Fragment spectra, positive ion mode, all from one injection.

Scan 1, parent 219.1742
- 219.1741  100% "precursor"
- 201.1638  26% "C15H21+ loss of H2O"
- 159.1165  12% "C12H15+ loss of C3H8O"
- 107.0855  9% "C8H11+"
- 81.0698  8% "C6H9+"
- 133.1016  8% "C10H13+ loss of C5H10O"
- 173.1326  7% "C13H17+ loss of C2H6O"
- 87.9751  6%
- 65.0820  6%
- 185.9615  6%
- 55.0549  5% "C4H7+"
Assignment: Composition C15H23O+; not identified further. Estimated probability 0.99. It comes off at 5.9 min.

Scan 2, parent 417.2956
- 145.0608  100% "C5H9N2O3+"
- 106.0499  33% "C3H8NO3+"
- 399.2854  26% "C21H39N2O5+ loss of H2O"
- 312.2531  25% "C18H34NO3+"
- 116.0344  20% "C4H6NO3+"
- 137.0600  17% "C8H9O2+"
- 284.2578  15% "C17H34NO2+"
- 60.0449  13% "C2H6NO+"
- 266.2474  12% "C17H32NO+"
- 381.2746  10% "C21H37N2O4+ loss of 2 H2O"
- 163.0716  4%
- 135.1165  4%
- 97.1014  3%
- 191.8986  3%
- 119.9313  3%
- 81.0703  3%
Assignment: Ion C21H41N2O6+, likely [M+H]+ of C21H40N2O6; structure open. Estimated probability 0.96. It comes off at 6.0 min.
Structure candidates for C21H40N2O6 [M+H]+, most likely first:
CCCCCCCCCCCCCC(O)CC(=O)NCC(=O)NC(CO)C(=O)O (in silico) (15%)
CC(C)CCCCCCCCCCC(O)CC(=O)NCC(=O)NC(CO)C(=O)O (in silico) (6%)
something else (79%)

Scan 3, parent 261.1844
- 261.1850  100% "precursor"
- 95.0855  55% "C7H11+"
- 215.1797  51% "C16H23+ loss of CH2O2"
- 243.1745  36% "C17H23O+ loss of H2O"
- 161.1326  31% "C12H17+"
- 119.0856  21% "C9H11+"
- 199.1477  13% "C15H19+ loss of C2H6O2"
- 107.0857  13% "C8H11+"
- 159.1165  11% "C12H15+"
- 93.0699  9% "C7H9+"
- 121.1006  9% "C9H13+"
- 105.0699  6% "C8H9+"
- 133.1013  5% "C10H13+"
- 81.0702  5% "C6H9+"
- 179.1064  5% "C11H15O2+ loss of C6H10"
- 173.1329  4% "C13H17+ loss of C4H8O2"
- 109.1012  4% "C8H13+"
- 169.1022  4%
Assignment: Composition C17H25O2+; not identified further. Estimated probability 1.00. It comes off at 6.0 min.
Structure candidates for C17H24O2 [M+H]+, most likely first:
C=C1CCCC2(C)CC3OC(=O)C4(CC4C)C3CC12 (15%)
C=C1CCCC2(C)CC3OC(=O)C(=CCC)C3CC12 (3%)
C=C1CCC2C(C)C(=O)OC2C2(C)C(=C)CCC12C (3%)
something else (79%)

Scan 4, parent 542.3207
- 104.1069  100% "C5H14NO+"
- 483.2480  27% "C23H41NaO7P+ loss of C3H9N"
- 86.0964  19% "C5H12N+"
- 146.9817  15% "C2H5NaO4P+"
- 542.3235  3% "precursor"
- 531.0536  2%
- 478.5332  2%
- 337.2727  2%
- 257.1807  2%
Assignment: Ion C26H50NNaO7P+, likely [M+Na]+ of C26H50NO7P; structure open. Likely class: Glycerophospholipids. Estimated probability 0.99. It comes off at 6.0 min.

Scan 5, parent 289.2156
- 289.2160  100% "precursor"
- 243.2107  37% "C18H27+ loss of CH2O2"
- 271.2054  34% "C19H27O+ loss of H2O"
- 95.0855  30% "C7H11+"
- 123.1167  29% "C9H15+"
- 90.9767  25%
- 135.1169  13% "C10H15+"
- 121.1012  12% "C9H13+"
- 119.0856  11% "C9H11+"
- 81.0702  10% "C6H9+"
- 147.1166  8% "C11H15+"
- 133.1020  8% "C10H13+"
- 107.0857  7% "C8H11+"
- 105.0698  7% "C8H9+"
- 282.8236  6%
- 207.9268  6%
- 109.1012  5% "C8H13+"
- 171.0264  5%
Assignment: Composition C19H29O2+; not identified further. Estimated probability 1.00. It comes off at 6.0 min.

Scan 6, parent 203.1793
- 203.1795  100% "precursor"
- 95.0856  40% "C7H11+"
- 147.1167  34% "C11H15+ loss of C4H8"
- 185.1324  32%
- 133.1011  29% "C10H13+ loss of C5H10"
- 107.0856  29% "C8H11+ loss of C7H12"
- 119.0856  27% "C9H11+ loss of C6H12"
- 175.1484  24% "C13H19+ loss of C2H4"
- 105.0698  23% "C8H9+ loss of C7H14"
- 109.1011  22% "C8H13+ loss of C7H10"
- 81.0701  22% "C6H9+"
- 159.1168  20% "C12H15+ loss of C3H8"
- 121.1012  15% "C9H13+ loss of C6H10"
- 143.0856  15%
- 161.1324  14% "C12H17+ loss of C3H6"
- 157.1013  13%
- 145.1009  12% "C11H13+ loss of C4H10"
- 93.0698  6% "C7H9+"
Assignment: Composition C15H23+; not identified further. Estimated probability 1.00. It comes off at 6.0 min.

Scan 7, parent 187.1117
- 187.1118  100% "precursor"
- 145.1013  21% "C11H13+ loss of C2H2O"
- 117.0699  20% "C9H9+ loss of C4H6O"
- 159.1171  19% "C12H15+ loss of CO"
- 145.0649  18% "C10H9O+ loss of C3H6"
- 88.0216  17%
- 91.9121  5%
- 131.0853  4% "C10H11+ loss of C3H4O"
- 172.0882  4% "C12H12O+•"
- 162.0618  4%
- 80.9020  3%
Assignment: Composition C13H15O+; not identified further. Estimated probability 0.99. It comes off at 6.1 min.

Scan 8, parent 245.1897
- 245.1899  100% "precursor"
- 173.1325  67% "C13H17+ loss of C4H8O"
- 227.1796  39% "C17H23+ loss of H2O"
- 161.1323  28% "C12H17+ loss of C5H8O"
- 175.1483  21% "C13H19+ loss of C4H6O"
- 95.0855  15% "C7H11+"
- 159.1166  15% "C12H15+ loss of C5H10O"
- 185.1323  13% "C14H17+ loss of C3H8O"
- 187.1485  13% "C14H19+ loss of C3H6O"
- 119.0857  12% "C9H11+"
- 147.1170  12% "C11H15+ loss of C6H10O"
- 133.1011  12% "C10H13+"
- 171.1171  9% "C13H15+ loss of C4H10O"
- 121.1013  9% "C9H13+"
- 105.0697  8% "C8H9+"
- 107.0855  8% "C8H11+"
- 145.1011  7% "C11H13+"
- 81.0701  4% "C6H9+"
Assignment: Composition C17H25O+; not identified further. Estimated probability 0.99. It comes off at 6.1 min.
Structure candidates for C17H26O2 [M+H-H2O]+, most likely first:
CC1C(=O)CCC2(C)C3=CCCC(O)C3(C)CCC12 (13%)
something else (87%)

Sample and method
Source: Mus musculus
Mass spectrometer: Q Exactive
Run details: strain: C57BL/6N; material: feces; latitude and longitude as deposited: 40.10 N, 107.25 W; social defeat: SD; method: C18 reverse phase, positive mode, Q Exactive; time: day 62; treatment: heat-killed Mycobacterium vaccae immunization (vs vehicle); setting: normal light:dark cycle
Project: ONR Primary - Stool
